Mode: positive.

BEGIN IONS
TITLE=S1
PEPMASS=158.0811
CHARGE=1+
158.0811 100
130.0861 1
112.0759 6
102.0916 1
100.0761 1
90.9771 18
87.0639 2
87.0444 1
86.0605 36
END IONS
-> The ion is C7H12NO3+. (p = 1.00). RT 5.5 min.
Peak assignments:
86.0605 C4H8NO+
112.0759 C6H10NO+
158.0811 precursor

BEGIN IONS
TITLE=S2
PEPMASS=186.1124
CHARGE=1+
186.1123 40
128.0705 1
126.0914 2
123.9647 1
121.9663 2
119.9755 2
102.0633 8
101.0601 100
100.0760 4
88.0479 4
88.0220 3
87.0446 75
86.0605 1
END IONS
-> The ion is C9H16NO3+. (p = 0.99). RT 5.5 min.
Peak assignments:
87.0446 C4H7O2+
101.0601 C5H9O2+
186.1123 precursor

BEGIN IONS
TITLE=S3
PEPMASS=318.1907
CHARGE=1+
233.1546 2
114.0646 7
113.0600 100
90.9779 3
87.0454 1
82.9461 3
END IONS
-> Ion C15H28NO6+, likely [M+NH4]+ of C15H24O6; structure open. (p = 0.96). RT 5.5 min.
Ranked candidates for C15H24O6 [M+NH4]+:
0.26 2-[2-(2-prop-2-enoyloxypropoxy)propoxy]propyl prop-2-enoate, C=CC(=O)OCC(C)OCC(C)OCC(C)OC(=O)C=C
0.13 C=CC(=O)OCC(C)OCC(C)OC(C)COC(=O)C=C
0.08 C=CC(=O)OC(C)COCC(C)OCC(C)OC(=O)C=C
0.03 C=CC(=O)OCC(C)OC(C)COCC(C)OC(=O)C=C
0.03 3-[3-(3-prop-2-enoyloxypropoxy)propoxy]propyl prop-2-enoate, C=CC(=O)OCCCOCCCOCCCOC(=O)C=C
0.47 other
Peak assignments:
113.0600 C6H9O2+

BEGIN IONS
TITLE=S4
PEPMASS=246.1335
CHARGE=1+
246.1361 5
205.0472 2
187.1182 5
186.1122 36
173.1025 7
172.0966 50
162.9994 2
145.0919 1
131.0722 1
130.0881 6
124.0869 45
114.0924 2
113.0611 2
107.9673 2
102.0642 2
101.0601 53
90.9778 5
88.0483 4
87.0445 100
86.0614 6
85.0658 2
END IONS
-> Ion C11H20NO5+, likely [M+H]+ of C11H19NO5; structure open. Likely class: Carboxylic acids and derivatives. (p = 0.92). RT 5.6 min.
Ranked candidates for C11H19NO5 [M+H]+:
0.14 CCC(=O)OCCN(CCOC(C)=O)C(C)=O (in silico)
0.05 CCC(=O)N(CCOC(C)=O)CCOC(C)=O (in silico)
0.81 other
Peak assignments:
87.0445 C4H7O2+
101.0601 C5H9O2+
172.0966 C8H14NO3+
186.1122 C9H16NO3+
246.1361 precursor

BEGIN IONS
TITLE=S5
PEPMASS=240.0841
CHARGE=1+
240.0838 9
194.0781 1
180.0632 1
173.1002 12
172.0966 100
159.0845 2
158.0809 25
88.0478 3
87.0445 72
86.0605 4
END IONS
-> Ion C9H15NNaO5+, likely [M+Na]+ of C9H15NO5; structure open. Likely class: Carboxylic acids and derivatives. Another ion of the same compound would help confirm this. (p = 0.92). RT 5.6 min.
Peak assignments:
86.0605 C4H8NO+
87.0445 C4H7O2+
158.0809 C7H12NO3+
172.0966 C8H14NO3+
240.0838 precursor

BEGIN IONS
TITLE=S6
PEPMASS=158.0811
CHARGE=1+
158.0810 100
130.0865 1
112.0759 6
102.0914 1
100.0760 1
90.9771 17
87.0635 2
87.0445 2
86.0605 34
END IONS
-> The ion is C7H12NO3+. (p = 1.00). RT 5.6 min.
Peak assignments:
86.0605 C4H8NO+
87.0445 C4H7O2+
102.0914 C5H12NO+
112.0759 C6H10NO+
158.0810 precursor

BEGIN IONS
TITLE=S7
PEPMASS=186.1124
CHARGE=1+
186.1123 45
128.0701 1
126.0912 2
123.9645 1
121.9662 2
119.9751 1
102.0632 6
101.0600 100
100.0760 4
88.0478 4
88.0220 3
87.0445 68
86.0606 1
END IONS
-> The ion is C9H16NO3+. (p = 0.99). RT 5.6 min.
Peak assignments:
87.0445 C4H7O2+
101.0600 C5H9O2+
186.1123 precursor

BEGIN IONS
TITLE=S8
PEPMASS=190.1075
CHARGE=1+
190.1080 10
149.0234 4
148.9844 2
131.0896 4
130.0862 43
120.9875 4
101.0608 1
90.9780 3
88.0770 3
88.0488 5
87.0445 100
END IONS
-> The ion is C8H16NO4+. Likely class: Carboxylic acids and derivatives. (p = 0.97). RT 5.7 min.
Peak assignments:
87.0445 C4H7O2+
130.0862 C6H12NO2+
190.1080 precursor

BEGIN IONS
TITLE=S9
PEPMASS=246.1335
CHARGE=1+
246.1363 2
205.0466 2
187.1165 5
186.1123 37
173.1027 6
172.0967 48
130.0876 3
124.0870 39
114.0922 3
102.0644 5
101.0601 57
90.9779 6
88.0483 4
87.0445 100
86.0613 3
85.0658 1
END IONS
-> Ion C11H20NO5+, likely [M+H]+ of C11H19NO5; structure open. Likely class: Carboxylic acids and derivatives. (p = 0.92). RT 5.7 min.
Ranked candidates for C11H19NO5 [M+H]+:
0.14 CCC(=O)OCCN(CCOC(C)=O)C(C)=O (in silico)
0.05 CCC(=O)N(CCOC(C)=O)CCOC(C)=O (in silico)
0.81 other
Peak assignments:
87.0445 C4H7O2+
101.0601 C5H9O2+
172.0967 C8H14NO3+
186.1123 C9H16NO3+
246.1363 precursor

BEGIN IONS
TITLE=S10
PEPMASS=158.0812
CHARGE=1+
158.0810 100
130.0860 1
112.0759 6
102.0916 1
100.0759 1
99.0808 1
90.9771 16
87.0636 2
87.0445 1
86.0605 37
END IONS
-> The ion is C7H12NO3+. (p = 1.00). RT 5.7 min.
Peak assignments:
86.0605 C4H8NO+
112.0759 C6H10NO+
158.0810 precursor

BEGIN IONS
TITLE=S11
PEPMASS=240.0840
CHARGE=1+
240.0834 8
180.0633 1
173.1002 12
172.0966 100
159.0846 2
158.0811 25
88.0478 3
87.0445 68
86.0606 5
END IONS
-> Ion C9H15NNaO5+, likely [M+Na]+ of C9H15NO5; structure open. Likely class: Carboxylic acids and derivatives. Another ion of the same compound would help confirm this. (p = 0.92). RT 5.7 min.
Peak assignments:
86.0606 C4H8NO+
87.0445 C4H7O2+
158.0811 C7H12NO3+
172.0966 C8H14NO3+
240.0834 precursor

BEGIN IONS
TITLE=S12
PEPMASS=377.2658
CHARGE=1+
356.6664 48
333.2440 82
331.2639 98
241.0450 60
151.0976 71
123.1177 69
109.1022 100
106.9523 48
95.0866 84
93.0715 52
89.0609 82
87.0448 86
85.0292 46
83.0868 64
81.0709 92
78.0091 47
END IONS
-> No confident match or formula. RT 5.7 min.

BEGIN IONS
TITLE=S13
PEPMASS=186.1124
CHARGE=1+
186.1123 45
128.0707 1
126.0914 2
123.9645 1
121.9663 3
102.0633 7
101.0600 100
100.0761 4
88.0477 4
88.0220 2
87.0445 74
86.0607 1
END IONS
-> The ion is C9H16NO3+. (p = 0.99). RT 5.7 min.
Peak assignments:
87.0445 C4H7O2+
101.0600 C5H9O2+
186.1123 precursor

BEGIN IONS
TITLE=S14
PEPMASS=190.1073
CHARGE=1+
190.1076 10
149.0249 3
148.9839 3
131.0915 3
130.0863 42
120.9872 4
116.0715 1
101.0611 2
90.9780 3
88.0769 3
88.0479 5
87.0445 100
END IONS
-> The ion is C8H16NO4+. (p = 0.97). RT 5.8 min.
Peak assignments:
87.0445 C4H7O2+
130.0863 C6H12NO2+
190.1076 precursor

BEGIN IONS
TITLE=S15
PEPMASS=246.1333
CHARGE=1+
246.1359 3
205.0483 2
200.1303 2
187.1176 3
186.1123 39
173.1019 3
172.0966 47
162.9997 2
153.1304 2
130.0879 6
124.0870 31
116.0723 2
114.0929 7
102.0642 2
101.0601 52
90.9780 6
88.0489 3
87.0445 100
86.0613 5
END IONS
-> Ion C11H20NO5+, likely [M+H]+ of C11H19NO5; structure open. Likely class: Carboxylic acids and derivatives. (p = 0.92). RT 5.8 min.
Ranked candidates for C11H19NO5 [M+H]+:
0.14 CCC(=O)OCCN(CCOC(C)=O)C(C)=O (in silico)
0.05 CCC(=O)N(CCOC(C)=O)CCOC(C)=O (in silico)
0.81 other
Peak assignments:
87.0445 C4H7O2+
101.0601 C5H9O2+
172.0966 C8H14NO3+
186.1123 C9H16NO3+
246.1359 precursor

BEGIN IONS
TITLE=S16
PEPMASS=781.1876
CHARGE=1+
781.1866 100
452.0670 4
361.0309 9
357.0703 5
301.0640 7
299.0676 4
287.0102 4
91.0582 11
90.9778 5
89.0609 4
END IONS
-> No annotation. RT 5.8 min.

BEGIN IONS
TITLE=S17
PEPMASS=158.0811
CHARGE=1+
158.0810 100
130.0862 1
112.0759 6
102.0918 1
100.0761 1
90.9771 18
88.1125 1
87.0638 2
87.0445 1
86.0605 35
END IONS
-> The ion is C7H12NO3+. (p = 1.00). RT 5.8 min.
Peak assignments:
86.0605 C4H8NO+
112.0759 C6H10NO+
158.0810 precursor

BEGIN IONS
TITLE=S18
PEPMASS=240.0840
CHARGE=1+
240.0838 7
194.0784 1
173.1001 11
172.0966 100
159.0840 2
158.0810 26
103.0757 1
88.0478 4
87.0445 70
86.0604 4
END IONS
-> Ion C9H15NNaO5+, likely [M+Na]+ of C9H15NO5; structure open. Likely class: Carboxylic acids and derivatives. Another ion of the same compound would help confirm this. (p = 0.92). RT 5.8 min.
Peak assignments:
87.0445 C4H7O2+
158.0810 C7H12NO3+
172.0966 C8H14NO3+
240.0838 precursor

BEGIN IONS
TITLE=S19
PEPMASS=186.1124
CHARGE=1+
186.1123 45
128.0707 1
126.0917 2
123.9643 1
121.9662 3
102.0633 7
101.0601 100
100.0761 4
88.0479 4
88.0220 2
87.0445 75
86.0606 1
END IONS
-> The ion is C9H16NO3+. (p = 0.99). RT 5.8 min.
Peak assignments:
87.0445 C4H7O2+
100.0761 C5H10NO+
101.0601 C5H9O2+
186.1123 precursor

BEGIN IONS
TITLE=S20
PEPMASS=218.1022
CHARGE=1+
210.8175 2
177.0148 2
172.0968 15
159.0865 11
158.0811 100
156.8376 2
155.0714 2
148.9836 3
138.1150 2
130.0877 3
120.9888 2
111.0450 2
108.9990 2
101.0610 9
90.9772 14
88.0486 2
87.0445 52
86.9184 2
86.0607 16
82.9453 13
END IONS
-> Ion C9H16NO5+, likely [M+H]+ of C9H15NO5; structure open. Likely class: Carboxylic acids and derivatives. (p = 0.96). RT 5.9 min.
Peak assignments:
86.0607 C4H8NO+
87.0445 C4H7O2+
158.0811 C7H12NO3+
172.0968 C8H14NO3+

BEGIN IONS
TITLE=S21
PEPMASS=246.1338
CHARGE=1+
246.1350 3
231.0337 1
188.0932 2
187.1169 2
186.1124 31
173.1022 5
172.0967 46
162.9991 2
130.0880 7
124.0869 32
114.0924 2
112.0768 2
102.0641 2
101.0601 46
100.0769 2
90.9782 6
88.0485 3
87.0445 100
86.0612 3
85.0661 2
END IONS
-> Ion C11H20NO5+, likely [M+H]+ of C11H19NO5; structure open. Likely class: Carboxylic acids and derivatives. (p = 0.92). RT 5.9 min.
Ranked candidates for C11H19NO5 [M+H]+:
0.14 CCC(=O)OCCN(CCOC(C)=O)C(C)=O (in silico)
0.05 CCC(=O)N(CCOC(C)=O)CCOC(C)=O (in silico)
0.81 other
Peak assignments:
87.0445 C4H7O2+
101.0601 C5H9O2+
172.0967 C8H14NO3+
186.1124 C9H16NO3+
246.1350 precursor

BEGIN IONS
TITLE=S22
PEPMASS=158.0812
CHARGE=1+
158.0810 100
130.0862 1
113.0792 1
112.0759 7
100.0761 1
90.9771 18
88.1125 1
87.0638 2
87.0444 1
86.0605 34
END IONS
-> The ion is C7H12NO3+. (p = 1.00). RT 5.9 min.
Peak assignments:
86.0605 C4H8NO+
112.0759 C6H10NO+
158.0810 precursor

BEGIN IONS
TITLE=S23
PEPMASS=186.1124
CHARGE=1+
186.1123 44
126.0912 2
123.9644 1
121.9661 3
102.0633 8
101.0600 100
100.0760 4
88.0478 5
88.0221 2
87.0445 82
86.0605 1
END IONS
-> The ion is C9H16NO3+. (p = 0.99). RT 5.9 min.
Peak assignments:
87.0445 C4H7O2+
100.0760 C5H10NO+
101.0600 C5H9O2+
186.1123 precursor

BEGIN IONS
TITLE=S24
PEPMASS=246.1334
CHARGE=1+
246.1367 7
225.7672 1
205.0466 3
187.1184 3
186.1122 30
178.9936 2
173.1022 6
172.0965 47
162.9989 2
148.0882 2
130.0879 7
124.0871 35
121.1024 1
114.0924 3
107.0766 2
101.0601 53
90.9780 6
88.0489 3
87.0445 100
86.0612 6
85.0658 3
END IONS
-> Ion C11H20NO5+, likely [M+H]+ of C11H19NO5; structure open. (p = 0.92). RT 6.0 min.
Ranked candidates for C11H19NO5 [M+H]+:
0.14 CCC(=O)OCCN(CCOC(C)=O)C(C)=O (in silico)
0.05 CCC(=O)N(CCOC(C)=O)CCOC(C)=O (in silico)
0.81 other
Peak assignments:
87.0445 C4H7O2+
101.0601 C5H9O2+
172.0965 C8H14NO3+
186.1122 C9H16NO3+

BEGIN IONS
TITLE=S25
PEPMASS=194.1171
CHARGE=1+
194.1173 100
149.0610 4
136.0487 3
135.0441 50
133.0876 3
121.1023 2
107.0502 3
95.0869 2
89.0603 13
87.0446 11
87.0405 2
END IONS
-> The ion is C11H16NO2+. (p = 0.99). RT 6.0 min.
Peak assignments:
87.0446 C4H7O2+
135.0441 C8H7O2+
194.1173 precursor

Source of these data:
Acquired on: Q-Exactive
Preparation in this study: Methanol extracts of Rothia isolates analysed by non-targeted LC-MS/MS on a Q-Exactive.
Run type: medium control
Extract: methanol
Title: Rothia Isolates
Keywords: Metabolic profile, Rothia, Valinomycin, non-targeted LC-MS/MS
Repository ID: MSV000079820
